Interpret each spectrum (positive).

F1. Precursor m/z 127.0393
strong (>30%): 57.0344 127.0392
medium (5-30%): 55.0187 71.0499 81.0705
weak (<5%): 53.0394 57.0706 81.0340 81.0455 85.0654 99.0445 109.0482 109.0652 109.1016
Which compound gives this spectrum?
Ion formula C6H7O3+; adduct and structure open. Retention time: 5.8 min.
Fragment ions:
  m/z 53.0394 C4H5+ loss of C2H2O3
  m/z 55.0187 C3H3O+ loss of C3H4O2
  m/z 57.0344 C3H5O+ loss of C3H2O2
  m/z 71.0499 C4H7O+ loss of C2O2
  m/z 81.0340 C5H5O+ loss of CH2O2
  m/z 99.0445 C5H7O2+ loss of CO
  m/z 127.0392 precursor

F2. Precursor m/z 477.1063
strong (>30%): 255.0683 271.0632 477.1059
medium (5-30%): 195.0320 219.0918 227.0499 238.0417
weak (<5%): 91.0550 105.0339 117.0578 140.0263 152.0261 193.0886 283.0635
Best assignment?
C22H22ClN2O8+; most likely C22H21ClN2O8 as [M+H]+. No structure assigned. Class: Organooxygen compounds. Retention time: 5.8 min.
Fragment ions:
  m/z 91.0550 C7H7+
  m/z 105.0339 C7H5O+
  m/z 140.0263 C7H7ClN+
  m/z 195.0320 C9H8ClN2O+
  m/z 219.0918 C15H11N2+
  m/z 477.1059 precursor
Structure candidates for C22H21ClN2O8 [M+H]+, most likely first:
  0.43 CN1C(=O)C(OC2OC(C(=O)O)C(O)C(O)C2O)N=C(c2ccccc2)c2cc(Cl)ccc21
  0.09 O=C(O)C1OC(OCN2C(=O)CN=C(c3ccccc3)c3cc(Cl)ccc32)C(O)C(O)C1O (in silico)
  0.48 something else

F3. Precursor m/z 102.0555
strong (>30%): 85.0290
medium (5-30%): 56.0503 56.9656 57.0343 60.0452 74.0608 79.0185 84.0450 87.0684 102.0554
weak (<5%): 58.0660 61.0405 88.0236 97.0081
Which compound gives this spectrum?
Ion formula C4H8NO2+; adduct and structure open. Retention time: 5.8 min.
Fragment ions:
  m/z 56.0503 C3H6N+ loss of CH2O2
  m/z 57.0343 C3H5O+ loss of CH3NO
  m/z 60.0452 C2H6NO+ loss of C2H2O
  m/z 74.0608 C3H8NO+ loss of CO
  m/z 84.0450 C4H6NO+ loss of H2O
  m/z 85.0290 C4H5O2+ loss of NH3
  m/z 102.0554 precursor

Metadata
Sample origin: Homo sapiens
Study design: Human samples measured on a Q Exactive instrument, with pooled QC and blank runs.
Run details: method: Q Exactive
Project: data grenoble-08-06-2020-blabla
